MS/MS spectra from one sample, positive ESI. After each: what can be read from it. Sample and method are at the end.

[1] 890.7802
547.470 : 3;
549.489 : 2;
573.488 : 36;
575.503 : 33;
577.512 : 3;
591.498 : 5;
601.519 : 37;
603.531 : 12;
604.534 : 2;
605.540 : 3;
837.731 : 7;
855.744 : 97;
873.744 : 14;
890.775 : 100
No confident match or formula. Retention 9.1 min.

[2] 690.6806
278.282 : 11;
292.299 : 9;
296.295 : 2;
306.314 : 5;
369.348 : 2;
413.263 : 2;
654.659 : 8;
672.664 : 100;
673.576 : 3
Ion C45H88NO3+, likely [M+H]+ of C45H87NO3; structure open. Class: Sphingolipids. Retention 9.1 min.
Fragment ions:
292.299: C20H38N+
306.314: C21H40N+
672.664: C45H86NO2+ (loss of H2O)

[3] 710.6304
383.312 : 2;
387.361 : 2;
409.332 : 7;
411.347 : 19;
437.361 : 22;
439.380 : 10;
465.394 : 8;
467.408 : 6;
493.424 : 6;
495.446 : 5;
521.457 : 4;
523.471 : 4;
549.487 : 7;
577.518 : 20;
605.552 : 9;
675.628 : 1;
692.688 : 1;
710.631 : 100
Composition C43H84NO6+; not identified further. Class: Glycerolipids. Retention 9.2 min.
Fragment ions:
387.361: C27H47O+
409.332: C25H45O4+
411.347: C25H47O4+
437.361: C27H49O4+
465.394: C29H53O4+
467.408: C29H55O4+
493.424: C31H57O4+
521.457: C33H61O4+ (loss of C10H23NO2)
523.471: C33H63O4+ (loss of C10H21NO2)
549.487: C35H65O4+ (loss of C8H19NO2)
577.518: C37H69O4+ (loss of C6H15NO2)
710.631: precursor

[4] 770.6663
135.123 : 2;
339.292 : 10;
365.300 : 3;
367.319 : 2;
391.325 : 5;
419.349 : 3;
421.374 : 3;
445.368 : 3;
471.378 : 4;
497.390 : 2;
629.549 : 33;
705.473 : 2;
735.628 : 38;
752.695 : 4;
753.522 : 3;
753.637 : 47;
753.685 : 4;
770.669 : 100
Composition C49H88NO5+; not identified further. Retention 9.0 min.
Fragment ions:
339.292: C24H37N+•
367.319: C23H43O3+
419.349: C27H47O3+
445.368: C29H49O3+
629.549: C41H73O4+ (loss of C8H15NO)
735.628: C49H83O4+ (loss of H2O + NH3)
753.637: C49H85O5+ (loss of NH3)
770.669: precursor

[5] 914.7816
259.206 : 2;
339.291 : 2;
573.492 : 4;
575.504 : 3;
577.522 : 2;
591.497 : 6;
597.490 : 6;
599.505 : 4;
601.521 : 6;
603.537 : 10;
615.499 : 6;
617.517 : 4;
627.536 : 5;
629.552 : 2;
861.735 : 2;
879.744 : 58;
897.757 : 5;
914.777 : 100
Tentative composition C57H104NO7+. Retention 9.3 min.
Fragment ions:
575.504: C37H67O4+
591.497: C37H67O5+
597.490: C39H65O4+
599.505: C39H67O4+
601.521: C39H69O4+
603.537: C39H71O4+
615.499: C39H67O5+
617.517: C39H69O5+
627.536: C41H71O4+
879.744: C57H99O6+ (loss of H2O + NH3)
897.757: C57H101O7+ (loss of NH3)
914.777: precursor

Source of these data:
Method: positive mode QTOF lipidomics
Run type: pooled QC
Data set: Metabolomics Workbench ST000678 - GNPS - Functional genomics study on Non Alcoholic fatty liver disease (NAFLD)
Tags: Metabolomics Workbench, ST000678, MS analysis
